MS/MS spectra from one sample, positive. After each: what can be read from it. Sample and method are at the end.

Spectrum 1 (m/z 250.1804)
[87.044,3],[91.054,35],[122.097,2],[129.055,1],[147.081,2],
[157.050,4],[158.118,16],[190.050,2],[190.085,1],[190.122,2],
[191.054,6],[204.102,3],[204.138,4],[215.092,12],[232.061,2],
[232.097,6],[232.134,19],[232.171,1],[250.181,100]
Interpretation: Composition C15H24NO2+; not identified further. (p = 0.99). Elutes at 217 s.
Structure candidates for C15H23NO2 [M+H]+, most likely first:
8-(benzylamino)octanoic acid, O=C(O)CCCCCCCNCc1ccccc1: 0.27
6-(1-phenylpropan-2-ylamino)hexanoic acid, CC(Cc1ccccc1)NCCCCCC(=O)O: 0.10
none of these: 0.63

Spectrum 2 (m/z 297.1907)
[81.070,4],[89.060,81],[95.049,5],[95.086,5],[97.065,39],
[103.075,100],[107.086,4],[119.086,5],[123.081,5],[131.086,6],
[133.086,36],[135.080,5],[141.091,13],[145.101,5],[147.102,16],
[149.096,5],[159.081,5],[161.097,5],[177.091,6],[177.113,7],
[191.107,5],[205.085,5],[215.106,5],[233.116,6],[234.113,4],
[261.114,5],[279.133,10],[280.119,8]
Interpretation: C13H29O7+; most likely C13H28O7 as [M+H]+. No structure assigned. (p = 0.97). Elutes at 218 s.
Structure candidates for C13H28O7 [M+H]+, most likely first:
hexaethylene glycol monomethyl ether, COCCOCCOCCOCCOCCOCCO: 0.46
none of these: 0.54

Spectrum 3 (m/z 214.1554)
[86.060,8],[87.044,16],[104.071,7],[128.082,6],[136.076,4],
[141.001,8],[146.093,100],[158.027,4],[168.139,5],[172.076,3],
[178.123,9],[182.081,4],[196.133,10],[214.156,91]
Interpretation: C10H20N3O2+; most likely C10H19N3O2 as [M+H]+. No structure assigned. (p = 0.94). Elutes at 221 s.
Structure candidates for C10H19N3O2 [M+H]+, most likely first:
CC(C)=CCNC(N)=NCCCC(=O)O: 0.21
N-(3-carboxypropyl)-N-(3-methyl-2-butenyl) guanidine, CC(C)=CCN(CCCC(=O)O)C(=N)N: 0.10
CC(C)=CCOC(=O)CCCN=C(N)N (in silico): 0.06
none of these: 0.63

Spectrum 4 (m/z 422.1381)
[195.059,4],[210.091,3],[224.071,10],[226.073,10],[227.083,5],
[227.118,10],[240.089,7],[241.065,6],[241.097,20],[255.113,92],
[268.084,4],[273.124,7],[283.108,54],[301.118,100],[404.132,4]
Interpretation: Composition C19H24N3O6S+; not identified further. Class: Carboxylic acids and derivatives. (p = 0.96). Elutes at 230 s.

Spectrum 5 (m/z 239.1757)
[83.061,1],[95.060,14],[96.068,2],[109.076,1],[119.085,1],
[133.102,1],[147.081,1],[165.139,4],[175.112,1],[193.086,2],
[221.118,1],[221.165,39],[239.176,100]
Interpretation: C13H23N2O2+; most likely C13H22N2O2 as [M+H]+. No structure assigned. (p = 0.97). Elutes at 232 s.

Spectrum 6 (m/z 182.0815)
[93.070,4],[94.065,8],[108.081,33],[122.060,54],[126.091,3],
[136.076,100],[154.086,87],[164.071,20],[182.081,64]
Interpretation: Composition C9H12NO3+; not identified further. (p = 0.99). Elutes at 233 s.

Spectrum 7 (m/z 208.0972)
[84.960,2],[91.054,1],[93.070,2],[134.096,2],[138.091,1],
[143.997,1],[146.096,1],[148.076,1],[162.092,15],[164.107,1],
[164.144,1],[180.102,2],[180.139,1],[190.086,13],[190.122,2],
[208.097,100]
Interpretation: Composition C11H14NO3+; not identified further. (p = 1.00). Elutes at 237 s.

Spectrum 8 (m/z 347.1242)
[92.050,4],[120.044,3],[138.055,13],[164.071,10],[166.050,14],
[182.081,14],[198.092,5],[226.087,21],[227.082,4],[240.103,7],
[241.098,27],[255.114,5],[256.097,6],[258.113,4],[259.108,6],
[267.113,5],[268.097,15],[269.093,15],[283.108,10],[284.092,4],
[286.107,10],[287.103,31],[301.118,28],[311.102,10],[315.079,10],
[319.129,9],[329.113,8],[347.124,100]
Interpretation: C17H19N2O6+; most likely C17H18N2O6 as [M+H]+. No structure assigned. (p = 0.81). Elutes at 245 s.

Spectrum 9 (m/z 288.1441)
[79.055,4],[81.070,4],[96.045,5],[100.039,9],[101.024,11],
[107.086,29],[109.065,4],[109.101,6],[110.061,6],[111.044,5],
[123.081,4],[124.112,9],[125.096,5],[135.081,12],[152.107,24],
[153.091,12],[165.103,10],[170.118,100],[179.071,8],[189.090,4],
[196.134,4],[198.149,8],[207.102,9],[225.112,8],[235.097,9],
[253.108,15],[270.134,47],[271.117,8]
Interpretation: Composition C13H22NO6+; not identified further. (p = 0.99). Elutes at 246 s.

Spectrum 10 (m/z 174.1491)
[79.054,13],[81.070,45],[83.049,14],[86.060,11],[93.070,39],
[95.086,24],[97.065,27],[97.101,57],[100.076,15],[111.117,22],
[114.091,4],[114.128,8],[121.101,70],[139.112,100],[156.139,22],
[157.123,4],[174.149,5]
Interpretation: Composition C9H20NO2+; not identified further. Class: Fatty Acyls. (p = 1.00). Elutes at 248 s.

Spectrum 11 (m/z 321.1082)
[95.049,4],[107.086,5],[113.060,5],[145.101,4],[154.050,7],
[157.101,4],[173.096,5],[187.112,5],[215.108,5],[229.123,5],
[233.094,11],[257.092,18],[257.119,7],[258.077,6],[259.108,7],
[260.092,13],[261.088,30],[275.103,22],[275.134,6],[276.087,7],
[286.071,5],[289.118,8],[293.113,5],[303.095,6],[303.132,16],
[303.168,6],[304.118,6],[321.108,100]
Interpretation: Composition C15H17N2O6+; not identified further. (p = 0.98). Elutes at 249 s.

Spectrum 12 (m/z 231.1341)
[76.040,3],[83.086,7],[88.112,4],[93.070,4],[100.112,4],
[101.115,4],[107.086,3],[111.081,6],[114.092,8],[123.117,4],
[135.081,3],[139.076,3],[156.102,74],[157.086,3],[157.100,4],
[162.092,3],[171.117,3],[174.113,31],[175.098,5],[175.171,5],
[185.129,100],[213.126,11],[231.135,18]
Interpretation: C10H19N2O4+; most likely C10H18N2O4 as [M+H]+. No structure assigned. (p = 0.95). Elutes at 251 s.

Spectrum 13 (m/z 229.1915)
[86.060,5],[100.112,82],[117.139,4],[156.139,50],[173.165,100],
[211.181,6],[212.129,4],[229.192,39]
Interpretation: Composition C12H25N2O2+; not identified further. Class: Carboxylic acids and derivatives. (p = 1.00). Elutes at 253 s.

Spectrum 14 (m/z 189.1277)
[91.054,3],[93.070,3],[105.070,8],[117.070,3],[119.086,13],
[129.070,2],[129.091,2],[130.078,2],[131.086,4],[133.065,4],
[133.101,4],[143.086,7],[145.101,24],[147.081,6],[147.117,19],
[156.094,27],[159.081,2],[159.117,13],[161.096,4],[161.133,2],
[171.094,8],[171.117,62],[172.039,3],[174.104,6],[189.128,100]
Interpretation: Composition C13H17O+; not identified further. (p = 1.00). Elutes at 253 s.

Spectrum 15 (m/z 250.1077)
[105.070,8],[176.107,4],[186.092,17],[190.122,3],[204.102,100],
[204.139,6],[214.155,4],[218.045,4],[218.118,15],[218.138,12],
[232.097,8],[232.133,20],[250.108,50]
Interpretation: Composition C13H16NO4+; not identified further. (p = 1.00). Elutes at 254 s.

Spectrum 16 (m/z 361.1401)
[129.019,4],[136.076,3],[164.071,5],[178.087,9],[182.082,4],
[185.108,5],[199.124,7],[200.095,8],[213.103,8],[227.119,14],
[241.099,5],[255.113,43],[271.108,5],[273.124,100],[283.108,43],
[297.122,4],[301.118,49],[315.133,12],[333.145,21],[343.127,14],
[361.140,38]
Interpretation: C18H21N2O6+; most likely C18H20N2O6 as [M+H]+. No structure assigned. (p = 0.96). Elutes at 265 s.
Structure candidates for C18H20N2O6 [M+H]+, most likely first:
CC1=C(CCC(=O)O)C(=Cc2[nH]c(C=O)c(C)c2CCC(=O)O)NC1=O (in silico): 0.09
Cc1c(-c2[nH]c(C=O)c(CCC(=O)O)c2C)[nH]c(C=O)c1CCC(=O)O (in silico): 0.03
Cc1c(C=O)[nH]c(-c2[nH]c(C=O)c(C)c2CCC(=O)O)c1CCC(=O)O (in silico): 0.03
none of these: 0.85

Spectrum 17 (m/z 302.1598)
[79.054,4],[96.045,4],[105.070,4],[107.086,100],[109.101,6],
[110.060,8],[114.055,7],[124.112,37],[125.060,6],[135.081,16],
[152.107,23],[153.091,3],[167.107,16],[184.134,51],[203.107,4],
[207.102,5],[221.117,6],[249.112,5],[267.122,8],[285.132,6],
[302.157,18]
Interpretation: Composition C14H24NO6+; not identified further. (p = 0.97). Elutes at 265 s.

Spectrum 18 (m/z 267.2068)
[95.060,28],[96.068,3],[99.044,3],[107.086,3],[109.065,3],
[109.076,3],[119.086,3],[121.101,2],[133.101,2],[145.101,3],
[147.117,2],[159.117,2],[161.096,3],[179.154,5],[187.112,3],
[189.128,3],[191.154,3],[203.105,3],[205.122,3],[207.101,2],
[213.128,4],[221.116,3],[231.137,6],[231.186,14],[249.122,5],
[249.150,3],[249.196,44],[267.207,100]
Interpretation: C15H27N2O2+; most likely C15H26N2O2 as [M+H]+. No structure assigned. (p = 0.82). Elutes at 276 s.

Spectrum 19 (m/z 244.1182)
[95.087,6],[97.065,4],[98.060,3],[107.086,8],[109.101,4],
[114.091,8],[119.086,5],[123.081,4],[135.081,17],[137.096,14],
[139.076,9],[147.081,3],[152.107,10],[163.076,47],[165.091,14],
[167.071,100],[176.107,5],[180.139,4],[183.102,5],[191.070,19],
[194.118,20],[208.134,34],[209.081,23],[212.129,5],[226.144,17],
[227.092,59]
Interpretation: Composition C11H18NO5+; not identified further. (p = 1.00). Elutes at 281 s.

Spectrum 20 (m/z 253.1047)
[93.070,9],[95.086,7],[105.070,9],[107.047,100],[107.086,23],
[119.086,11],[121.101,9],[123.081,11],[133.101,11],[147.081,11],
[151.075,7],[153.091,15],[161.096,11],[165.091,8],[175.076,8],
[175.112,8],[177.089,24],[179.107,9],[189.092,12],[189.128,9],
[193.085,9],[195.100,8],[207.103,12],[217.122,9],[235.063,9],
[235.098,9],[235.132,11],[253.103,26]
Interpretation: Composition C11H18NaO5+; not identified further. This ion alone may not settle the call. (p = 0.97). Elutes at 283 s.

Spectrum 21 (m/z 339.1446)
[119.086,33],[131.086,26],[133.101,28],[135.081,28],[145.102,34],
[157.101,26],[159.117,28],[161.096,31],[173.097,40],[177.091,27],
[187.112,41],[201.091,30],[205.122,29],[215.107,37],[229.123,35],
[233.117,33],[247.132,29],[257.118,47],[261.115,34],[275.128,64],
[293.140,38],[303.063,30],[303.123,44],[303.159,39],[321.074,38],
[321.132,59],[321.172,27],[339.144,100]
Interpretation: C17H23O7+; most likely C17H22O7 as [M+H]+. No structure assigned. (p = 0.94). Elutes at 289 s.

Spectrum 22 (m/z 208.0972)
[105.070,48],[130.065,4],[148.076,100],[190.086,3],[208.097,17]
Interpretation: C11H14NO3+; most likely C11H13NO3 as [M+H]+. No structure assigned. (p = 0.91). Elutes at 297 s.
Structure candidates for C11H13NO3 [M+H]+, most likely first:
methyl 2-oxo-2-(2-phenylethylamino)acetate, COC(=O)C(=O)NCCc1ccccc1: 0.22
3-oxo-3-(2-phenylethylamino)propanoic acid, O=C(O)CC(=O)NCCc1ccccc1 (in silico): 0.14
none of these: 0.64

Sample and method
Source given for the study: environmental samples
Mass spectrometer: Q Exactive
Run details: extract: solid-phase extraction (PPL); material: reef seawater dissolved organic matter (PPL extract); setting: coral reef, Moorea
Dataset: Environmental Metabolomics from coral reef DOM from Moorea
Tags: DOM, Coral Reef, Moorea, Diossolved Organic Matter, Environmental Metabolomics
